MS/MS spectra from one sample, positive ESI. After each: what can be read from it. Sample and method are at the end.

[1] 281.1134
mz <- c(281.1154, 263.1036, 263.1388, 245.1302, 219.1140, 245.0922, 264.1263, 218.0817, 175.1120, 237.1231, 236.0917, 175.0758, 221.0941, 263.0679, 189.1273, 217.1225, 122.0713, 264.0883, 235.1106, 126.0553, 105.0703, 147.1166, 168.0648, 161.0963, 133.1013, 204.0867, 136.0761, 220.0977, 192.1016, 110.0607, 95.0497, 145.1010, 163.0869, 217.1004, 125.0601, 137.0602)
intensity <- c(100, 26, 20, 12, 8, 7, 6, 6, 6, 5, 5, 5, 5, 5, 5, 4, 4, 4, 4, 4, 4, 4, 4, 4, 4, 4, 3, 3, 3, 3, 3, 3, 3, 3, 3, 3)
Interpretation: Ion formula C13H17N2O5+; adduct and structure open. Retention 61 s.
Peak assignments: 95.0497: C6H7O+ | 105.0703: C8H9+ | 110.0607: C6H8NO+ | 125.0601: C7H9O2+ | 126.0553: C6H8NO2+ | 136.0761: C8H10NO+ | 137.0602: C8H9O2+ | 147.1166: C11H15+ | 161.0963: C11H13O+ | 163.0869: C9H11N2O+ | 175.0758: C11H11O2+ | 175.1120: C12H15O+ | 204.0867: C8H14NO5+ | 218.0817: C12H12NO3+ | 219.1140: C12H15N2O2+ | 220.0977: C12H14NO3+ | 236.0917: C12H14NO4+ | 245.0922: C13H13N2O3+ | 263.1036: C13H15N2O4+ | 264.0883: C13H14NO5+ | 281.1154: C13H17N2O5+ precursor

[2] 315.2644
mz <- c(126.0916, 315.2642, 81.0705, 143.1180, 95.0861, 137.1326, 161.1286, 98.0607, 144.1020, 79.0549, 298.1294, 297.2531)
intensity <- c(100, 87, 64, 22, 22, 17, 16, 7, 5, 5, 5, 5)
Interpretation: Ion formula C17H35N2O3+; adduct and structure open. Retention 173 s.
Peak assignments: 79.0549: C6H7+ | 81.0705: C6H9+ | 95.0861: C7H11+ | 98.0607: C5H8NO+ | 126.0916: C7H12NO+ | 137.1326: C10H17+ | 143.1180: C7H15N2O+ | 144.1020: C7H14NO2+ | 161.1286: C7H17N2O2+ | 315.2642: C17H35N2O3+ precursor

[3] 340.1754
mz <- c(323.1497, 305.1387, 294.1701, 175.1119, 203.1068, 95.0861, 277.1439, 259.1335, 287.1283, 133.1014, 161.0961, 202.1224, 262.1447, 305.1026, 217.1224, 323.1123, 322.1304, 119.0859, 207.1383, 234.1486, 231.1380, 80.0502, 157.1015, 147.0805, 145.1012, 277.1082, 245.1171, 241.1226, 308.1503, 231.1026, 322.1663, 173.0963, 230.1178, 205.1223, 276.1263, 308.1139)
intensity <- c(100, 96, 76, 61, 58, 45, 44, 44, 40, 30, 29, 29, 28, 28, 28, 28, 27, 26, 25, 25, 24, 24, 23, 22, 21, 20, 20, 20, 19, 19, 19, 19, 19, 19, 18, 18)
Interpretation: No annotation. Retention 308 s.

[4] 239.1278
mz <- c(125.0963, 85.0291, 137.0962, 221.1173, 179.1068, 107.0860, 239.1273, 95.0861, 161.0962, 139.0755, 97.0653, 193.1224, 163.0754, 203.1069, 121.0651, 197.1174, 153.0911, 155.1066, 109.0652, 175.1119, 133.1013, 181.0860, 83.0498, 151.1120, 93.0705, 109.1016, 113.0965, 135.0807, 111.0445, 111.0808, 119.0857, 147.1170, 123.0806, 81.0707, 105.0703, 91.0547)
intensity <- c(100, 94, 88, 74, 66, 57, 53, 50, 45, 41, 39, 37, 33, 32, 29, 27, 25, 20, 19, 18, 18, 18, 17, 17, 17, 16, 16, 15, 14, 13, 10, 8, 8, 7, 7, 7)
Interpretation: Unknown. Retention 364 s.

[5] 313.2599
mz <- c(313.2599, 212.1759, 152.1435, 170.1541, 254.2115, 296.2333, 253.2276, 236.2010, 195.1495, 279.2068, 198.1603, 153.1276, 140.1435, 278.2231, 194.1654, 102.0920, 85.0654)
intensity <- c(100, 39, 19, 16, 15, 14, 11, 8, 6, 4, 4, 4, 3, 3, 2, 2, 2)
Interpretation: Likely formula C16H32N4O2 ([M+H]+, ion C16H33N4O2+). Retention 374 s.
Peak assignments: 85.0654: C5H9O+ | 102.0920: C5H12NO+ | 140.1435: C9H18N+ | 152.1435: C10H18N+ | 153.1276: C10H17O+ | 170.1541: C10H20NO+ | 194.1654: C11H20N3+ | 195.1495: C11H19N2O+ | 198.1603: C10H20N3O+ | 212.1759: C11H22N3O+ | 236.2010: C15H26NO+ | 253.2276: C15H29N2O+ | 278.2231: C16H28N3O+ | 296.2333: C16H30N3O2+ | 313.2599: C16H33N4O2+ precursor

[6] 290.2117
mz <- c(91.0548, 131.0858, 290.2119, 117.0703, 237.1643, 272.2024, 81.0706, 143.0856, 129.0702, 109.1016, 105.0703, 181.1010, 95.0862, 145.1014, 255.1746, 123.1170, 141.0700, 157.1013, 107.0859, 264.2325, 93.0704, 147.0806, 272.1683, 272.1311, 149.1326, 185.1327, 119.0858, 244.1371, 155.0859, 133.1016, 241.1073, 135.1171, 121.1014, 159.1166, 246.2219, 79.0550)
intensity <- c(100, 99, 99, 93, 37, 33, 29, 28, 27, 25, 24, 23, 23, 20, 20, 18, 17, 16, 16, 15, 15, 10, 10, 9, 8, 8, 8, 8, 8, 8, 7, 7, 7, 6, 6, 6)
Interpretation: Ion formula C18H28NO2+; adduct and structure open. Retention 415 s.
Peak assignments: 79.0550: C6H7+ | 81.0706: C6H9+ | 91.0548: C7H7+ | 93.0704: C7H9+ | 95.0862: C7H11+ | 105.0703: C8H9+ | 107.0859: C8H11+ | 109.1016: C8H13+ | 117.0703: C9H9+ | 119.0858: C9H11+ | 121.1014: C9H13+ | 123.1170: C9H15+ | 129.0702: C10H9+ | 131.0858: C10H11+ | 135.1171: C10H15+ | 141.0700: C11H9+ | 143.0856: C11H11+ | 147.0806: C10H11O+ | 149.1326: C11H17+ | 155.0859: C12H11+ | 157.1013: C12H13+ | 159.1166: C12H15+ | 185.1327: C14H17+ | 237.1643: C18H21+ | 246.2219: C17H28N+ | 255.1746: C18H23O+ | 272.2024: C18H26NO+ | 290.2119: C18H28NO2+ precursor

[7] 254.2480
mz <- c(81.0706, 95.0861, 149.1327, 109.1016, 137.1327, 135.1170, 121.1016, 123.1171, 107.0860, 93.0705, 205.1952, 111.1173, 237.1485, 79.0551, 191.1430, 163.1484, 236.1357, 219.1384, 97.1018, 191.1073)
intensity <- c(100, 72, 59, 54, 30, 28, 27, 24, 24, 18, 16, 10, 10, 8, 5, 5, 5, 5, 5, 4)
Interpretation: Ion formula C16H32NO+; adduct and structure open. Likely class: Prenol lipids. Retention 446 s.
Peak assignments: 79.0551: C6H7+ | 81.0706: C6H9+ | 93.0705: C7H9+ | 95.0861: C7H11+ | 97.1018: C7H13+ | 107.0860: C8H11+ | 109.1016: C8H13+ | 111.1173: C8H15+ | 121.1016: C9H13+ | 123.1171: C9H15+ | 135.1170: C10H15+ | 137.1327: C10H17+ | 205.1952: C15H25+
Chance of each structure for C16H28O [M+NH4]+: 3-methoxy-3,7,11-trimethyldodeca-1,6,10-triene, C=CC(C)(CCC=C(C)CCC=C(C)C)OC (19%) | 1-methoxy-3,7,11-trimethyldodeca-2,6,10-triene, COCC=C(C)CCC=C(C)CCC=C(C)C (5%) | not listed (76%)

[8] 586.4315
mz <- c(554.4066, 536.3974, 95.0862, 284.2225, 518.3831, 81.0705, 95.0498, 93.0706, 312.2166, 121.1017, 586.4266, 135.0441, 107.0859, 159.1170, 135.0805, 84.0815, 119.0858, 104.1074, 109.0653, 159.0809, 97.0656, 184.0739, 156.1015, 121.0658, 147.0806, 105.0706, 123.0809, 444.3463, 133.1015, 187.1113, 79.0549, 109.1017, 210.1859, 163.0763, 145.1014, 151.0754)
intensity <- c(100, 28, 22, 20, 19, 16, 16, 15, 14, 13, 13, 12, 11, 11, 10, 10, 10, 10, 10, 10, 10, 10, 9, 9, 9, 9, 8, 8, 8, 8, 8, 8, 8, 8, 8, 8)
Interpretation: Likely formula C32H59NO8 ([M+H]+, ion C32H60NO8+). Retention 473 s.
Peak assignments: 79.0549: C6H7+ | 81.0705: C6H9+ | 84.0815: C5H10N+ | 93.0706: C7H9+ | 95.0498: C6H7O+ | 95.0862: C7H11+ | 97.0656: C6H9O+ | 104.1074: C5H14NO+ | 105.0706: C8H9+ | 107.0859: C8H11+ | 109.0653: C7H9O+ | 109.1017: C8H13+ | 119.0858: C9H11+ | 121.0658: C8H9O+ | 121.1017: C9H13+ | 123.0809: C8H11O+ | 135.0441: C8H7O2+ | 135.0805: C9H11O+ | 147.0806: C10H11O+ | 151.0754: C9H11O2+ | 159.0809: C11H11O+ | 159.1170: C12H15+ | 163.0763: C10H11O2+ | 210.1859: C13H24NO+ | 284.2225: C16H30NO3+ | 536.3974: C31H54NO6+ | 554.4066: C31H56NO7+

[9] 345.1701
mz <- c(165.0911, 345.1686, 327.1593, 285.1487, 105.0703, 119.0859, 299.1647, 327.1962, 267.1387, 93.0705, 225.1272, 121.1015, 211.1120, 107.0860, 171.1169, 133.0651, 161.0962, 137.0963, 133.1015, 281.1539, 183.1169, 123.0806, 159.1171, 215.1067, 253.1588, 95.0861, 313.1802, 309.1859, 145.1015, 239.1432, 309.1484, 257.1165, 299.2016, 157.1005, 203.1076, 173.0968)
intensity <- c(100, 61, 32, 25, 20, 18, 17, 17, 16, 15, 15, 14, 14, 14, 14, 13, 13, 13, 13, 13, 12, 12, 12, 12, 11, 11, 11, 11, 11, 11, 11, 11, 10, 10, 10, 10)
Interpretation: No annotation. Retention 522 s.

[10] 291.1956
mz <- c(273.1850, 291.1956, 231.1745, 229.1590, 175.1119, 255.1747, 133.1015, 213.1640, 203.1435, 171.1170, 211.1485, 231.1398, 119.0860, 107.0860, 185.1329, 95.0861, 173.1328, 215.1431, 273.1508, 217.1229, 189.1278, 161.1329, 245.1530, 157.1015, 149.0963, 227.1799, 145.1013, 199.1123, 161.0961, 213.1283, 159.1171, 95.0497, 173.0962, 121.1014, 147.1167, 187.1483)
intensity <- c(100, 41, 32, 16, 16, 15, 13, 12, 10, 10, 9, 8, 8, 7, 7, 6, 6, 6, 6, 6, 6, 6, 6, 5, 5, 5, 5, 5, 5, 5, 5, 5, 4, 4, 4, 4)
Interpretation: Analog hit: parthenolide | C=C1C(=O)OC2C1CCC(C)=CCCC1(C)OC21 | [M+H]+ | delta +42.0470 | +C3H6. That gives C18H26O3 ([M+H]+). The scaffold is a hypothesis. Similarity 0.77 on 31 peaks. Retention 545 s.
Peak assignments: 95.0861: C7H11+ | 107.0860: C8H11+ | 119.0860: C9H11+ | 121.1014: C9H13+ | 147.1167: C11H15+ | 157.1015: C12H13+ | 159.1171: C12H15+ | 161.0961: C11H13O+ | 161.1329: C12H17+ | 171.1170: C13H15+ | 173.0962: C12H13O+ | 173.1328: C13H17+ | 175.1119: C12H15O+ | 185.1329: C14H17+ | 187.1483: C14H19+ | 189.1278: C13H17O+ | 203.1435: C14H19O+ | 213.1283: C15H17O+ | 213.1640: C16H21+ | 215.1431: C15H19O+ | 217.1229: C14H17O2+ | 227.1799: C17H23+ | 231.1398: C15H19O2+ | 231.1745: C16H23O+ | 255.1747: C18H23O+ | 273.1850: C18H25O2+ | 291.1956: C18H27O3+ precursor

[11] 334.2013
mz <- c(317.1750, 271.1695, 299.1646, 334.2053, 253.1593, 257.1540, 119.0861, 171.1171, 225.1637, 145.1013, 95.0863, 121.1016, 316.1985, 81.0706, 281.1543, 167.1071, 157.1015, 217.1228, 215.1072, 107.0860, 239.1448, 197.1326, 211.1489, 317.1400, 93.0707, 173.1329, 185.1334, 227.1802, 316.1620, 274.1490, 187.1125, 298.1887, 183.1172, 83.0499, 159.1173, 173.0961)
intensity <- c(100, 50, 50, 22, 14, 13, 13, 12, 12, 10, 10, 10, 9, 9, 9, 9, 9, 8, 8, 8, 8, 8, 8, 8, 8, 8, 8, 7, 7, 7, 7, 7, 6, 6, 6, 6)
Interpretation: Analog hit: Psilostachyin B | C=C1C(=O)OC2C1CCC(C)=C1CCC(=O)OC12C | [M+NH4]+ | delta +54.0470 | +C4H6. That gives C19H24O4 ([M+NH4]+). Treat the relationship as a lead only. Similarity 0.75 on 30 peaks. Retention 550 s.
Peak assignments: 81.0706: C6H9+ | 93.0707: C7H9+ | 107.0860: C8H11+ | 119.0861: C9H11+ | 121.1016: C9H13+ | 157.1015: C12H13+ | 159.1173: C12H15+ | 171.1171: C13H15+ | 173.1329: C13H17+ | 183.1172: C14H15+ | 185.1334: C14H17+ | 187.1125: C13H15O+ | 197.1326: C15H17+ | 211.1489: C16H19+ | 215.1072: C14H15O2+ | 217.1228: C14H17O2+ | 239.1448: C17H19O+ | 253.1593: C18H21O+ | 257.1540: C17H21O2+ | 271.1695: C18H23O2+ | 281.1543: C19H21O2+ | 299.1646: C19H23O3+ | 317.1750: C19H25O4+ | 334.2053: C19H28NO4+ precursor

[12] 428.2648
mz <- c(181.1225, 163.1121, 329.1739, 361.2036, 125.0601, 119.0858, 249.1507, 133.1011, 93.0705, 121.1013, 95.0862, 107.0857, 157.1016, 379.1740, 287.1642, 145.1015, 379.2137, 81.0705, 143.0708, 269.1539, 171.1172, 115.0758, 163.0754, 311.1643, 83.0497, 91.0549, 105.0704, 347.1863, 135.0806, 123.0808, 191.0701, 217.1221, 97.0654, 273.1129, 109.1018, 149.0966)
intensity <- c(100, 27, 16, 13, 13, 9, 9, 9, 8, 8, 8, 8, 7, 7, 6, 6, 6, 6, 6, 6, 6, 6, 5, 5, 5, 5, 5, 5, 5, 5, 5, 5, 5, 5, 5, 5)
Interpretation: Likely formula C22H34O7 ([M+NH4]+, ion C22H38NO7+). Retention 555 s.
Peak assignments: 81.0705: C6H9+ | 83.0497: C5H7O+ | 91.0549: C7H7+ | 93.0705: C7H9+ | 95.0862: C7H11+ | 97.0654: C6H9O+ | 105.0704: C8H9+ | 107.0857: C8H11+ | 109.1018: C8H13+ | 115.0758: C6H11O2+ | 119.0858: C9H11+ | 121.1013: C9H13+ | 123.0808: C8H11O+ | 125.0601: C7H9O2+ | 135.0806: C9H11O+ | 143.0708: C7H11O3+ | 149.0966: C10H13O+ | 157.1016: C12H13+ | 163.0754: C10H11O2+ | 163.1121: C11H15O+ | 171.1172: C13H15+ | 181.1225: C11H17O2+ | 191.0701: C11H11O3+ | 311.1643: C20H23O3+ | 347.1863: C20H27O5+ | 361.2036: C21H29O5+ | 379.2137: C21H31O6+

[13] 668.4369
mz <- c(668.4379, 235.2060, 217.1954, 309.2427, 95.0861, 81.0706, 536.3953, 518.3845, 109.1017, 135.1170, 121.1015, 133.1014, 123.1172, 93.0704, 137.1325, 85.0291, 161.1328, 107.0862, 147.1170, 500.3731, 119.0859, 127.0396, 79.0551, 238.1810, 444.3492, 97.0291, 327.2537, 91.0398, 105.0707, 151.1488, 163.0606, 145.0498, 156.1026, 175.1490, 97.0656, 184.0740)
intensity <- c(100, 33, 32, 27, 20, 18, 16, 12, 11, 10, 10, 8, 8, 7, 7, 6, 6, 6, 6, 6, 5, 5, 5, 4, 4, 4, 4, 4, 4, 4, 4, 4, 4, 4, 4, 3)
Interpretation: Ion formula C36H62NO10+; adduct and structure open. Retention 558 s.
Peak assignments: 79.0551: C6H7+ | 81.0706: C6H9+ | 85.0291: C4H5O2+ | 91.0398: C3H7O3+ | 93.0704: C7H9+ | 95.0861: C7H11+ | 97.0291: C5H5O2+ | 97.0656: C6H9O+ | 105.0707: C8H9+ | 107.0862: C8H11+ | 109.1017: C8H13+ | 119.0859: C9H11+ | 121.1015: C9H13+ | 123.1172: C9H15+ | 127.0396: C6H7O3+ | 135.1170: C10H15+ | 137.1325: C10H17+ | 145.0498: C6H9O4+ | 147.1170: C11H15+ | 151.1488: C11H19+ | 156.1026: C8H14NO2+ | 161.1328: C12H17+ | 163.0606: C6H11O5+ | 175.1490: C13H19+ | 184.0740: C9H12O4+• | 217.1954: C16H25+ | 235.2060: C16H27O+ | 238.1810: C14H24NO2+ | 309.2427: C19H33O3+ | 327.2537: C19H35O4+ | 444.3492: C28H46NO3+ | 518.3845: C31H52NO5+ | 536.3953: C31H54NO6+ | 668.4379: C36H62NO10+ precursor

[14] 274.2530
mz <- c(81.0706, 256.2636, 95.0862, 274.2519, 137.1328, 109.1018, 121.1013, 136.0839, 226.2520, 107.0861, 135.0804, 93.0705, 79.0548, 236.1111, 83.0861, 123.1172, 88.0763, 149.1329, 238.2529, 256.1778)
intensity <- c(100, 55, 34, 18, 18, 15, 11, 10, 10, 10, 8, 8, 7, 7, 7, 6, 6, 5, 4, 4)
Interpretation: Ion formula C19H32N+; adduct and structure open. Retention 565 s.
Peak assignments: 79.0548: C6H7+ | 81.0706: C6H9+ | 83.0861: C6H11+ | 93.0705: C7H9+ | 95.0862: C7H11+ | 107.0861: C8H11+ | 109.1018: C8H13+ | 121.1013: C9H13+ | 123.1172: C9H15+ | 137.1328: C10H17+ | 149.1329: C11H17+ | 274.2519: C19H32N+ precursor

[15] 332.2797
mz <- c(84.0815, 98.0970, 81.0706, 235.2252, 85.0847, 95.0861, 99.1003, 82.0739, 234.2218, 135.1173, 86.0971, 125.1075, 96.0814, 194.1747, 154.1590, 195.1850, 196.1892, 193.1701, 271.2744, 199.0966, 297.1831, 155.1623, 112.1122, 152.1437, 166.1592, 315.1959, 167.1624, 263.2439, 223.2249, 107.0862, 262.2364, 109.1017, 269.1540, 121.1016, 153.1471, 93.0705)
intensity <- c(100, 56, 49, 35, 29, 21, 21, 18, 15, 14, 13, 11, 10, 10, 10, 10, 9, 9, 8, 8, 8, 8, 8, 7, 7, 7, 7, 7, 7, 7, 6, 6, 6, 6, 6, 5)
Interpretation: Ion formula C18H38NO4+; adduct and structure open. Retention 580 s.
Peak assignments: 81.0706: C6H9+ | 84.0815: C5H10N+ | 86.0971: C5H12N+ | 93.0705: C7H9+ | 95.0861: C7H11+ | 96.0814: C6H10N+ | 98.0970: C6H12N+ | 107.0862: C8H11+ | 109.1017: C8H13+ | 112.1122: C7H14N+ | 121.1016: C9H13+ | 135.1173: C10H15+ | 152.1437: C10H18N+ | 154.1590: C10H20N+ | 166.1592: C11H20N+ | 234.2218: C16H28N+

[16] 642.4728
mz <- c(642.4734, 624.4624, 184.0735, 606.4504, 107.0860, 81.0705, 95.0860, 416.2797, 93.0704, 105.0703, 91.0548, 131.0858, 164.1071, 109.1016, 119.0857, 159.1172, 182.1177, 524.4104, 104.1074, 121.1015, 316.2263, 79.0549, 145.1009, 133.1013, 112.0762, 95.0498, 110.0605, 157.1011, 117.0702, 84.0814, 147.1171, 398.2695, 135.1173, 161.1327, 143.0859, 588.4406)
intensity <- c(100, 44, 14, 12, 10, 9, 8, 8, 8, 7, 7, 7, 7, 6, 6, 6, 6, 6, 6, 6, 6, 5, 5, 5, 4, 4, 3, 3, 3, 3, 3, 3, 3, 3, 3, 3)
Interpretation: Formula only (level 4): C32H68NO9P, [M+H]+. Retention 605 s.
Peak assignments: 79.0549: C6H7+ | 81.0705: C6H9+ | 84.0814: C5H10N+ | 91.0548: C7H7+ | 93.0704: C7H9+ | 95.0498: C6H7O+ | 95.0860: C7H11+ | 104.1074: C5H14NO+ | 105.0703: C8H9+ | 107.0860: C8H11+ | 109.1016: C8H13+ | 110.0605: C6H8NO+ | 112.0762: C6H10NO+ | 117.0702: C9H9+ | 119.0857: C9H11+ | 121.1015: C9H13+ | 131.0858: C10H11+ | 135.1173: C10H15+ | 143.0859: C11H11+ | 147.1171: C11H15+ | 157.1011: C12H13+ | 159.1172: C12H15+ | 161.1327: C12H17+ | 164.1071: C10H14NO+ | 182.1177: C10H16NO2+ | 184.0735: C5H15NO4P+ | 398.2695: C18H41NO6P+ | 416.2797: C18H43NO7P+ | 524.4104: C27H59NO6P+ | 588.4406: C32H63NO6P+ | 606.4504: C32H65NO7P+ | 624.4624: C32H67NO8P+ | 642.4734: C32H69NO9P+ precursor

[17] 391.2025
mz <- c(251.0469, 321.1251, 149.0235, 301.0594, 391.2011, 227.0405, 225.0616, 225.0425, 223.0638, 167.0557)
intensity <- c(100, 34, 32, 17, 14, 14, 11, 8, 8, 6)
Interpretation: Likely formula C22H31O4P ([M+H]+, ion C22H32O4P+). Likely class: Organic phosphoric acids and derivatives. Retention 629 s.
Peak assignments: 251.0469: C12H12O4P+ | 321.1251: C17H22O4P+ | 391.2011: C22H32O4P+ precursor

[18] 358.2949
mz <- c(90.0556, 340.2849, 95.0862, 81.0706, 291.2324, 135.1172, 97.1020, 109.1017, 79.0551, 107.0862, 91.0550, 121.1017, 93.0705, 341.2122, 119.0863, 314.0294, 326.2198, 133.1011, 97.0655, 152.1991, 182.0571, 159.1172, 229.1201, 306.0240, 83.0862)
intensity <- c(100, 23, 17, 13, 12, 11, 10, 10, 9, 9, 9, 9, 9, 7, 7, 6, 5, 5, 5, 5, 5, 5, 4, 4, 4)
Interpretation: Ion formula C20H40NO4+; adduct and structure open. Likely class: Carboxylic acids and derivatives. Retention 655 s.
Peak assignments: 79.0551: C6H7+ | 81.0706: C6H9+ | 83.0862: C6H11+ | 90.0556: C3H8NO2+ | 91.0550: C7H7+ | 93.0705: C7H9+ | 95.0862: C7H11+ | 97.0655: C6H9O+ | 97.1020: C7H13+ | 107.0862: C8H11+ | 109.1017: C8H13+ | 119.0863: C9H11+ | 121.1017: C9H13+ | 135.1172: C10H15+ | 159.1172: C12H15+ | 291.2324: C19H31O2+ | 340.2849: C20H38NO3+

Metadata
Acquired on: Q Exactive
Preparation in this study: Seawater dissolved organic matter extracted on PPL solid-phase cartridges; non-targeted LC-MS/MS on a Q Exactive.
This injection: run type: pooled QC
Data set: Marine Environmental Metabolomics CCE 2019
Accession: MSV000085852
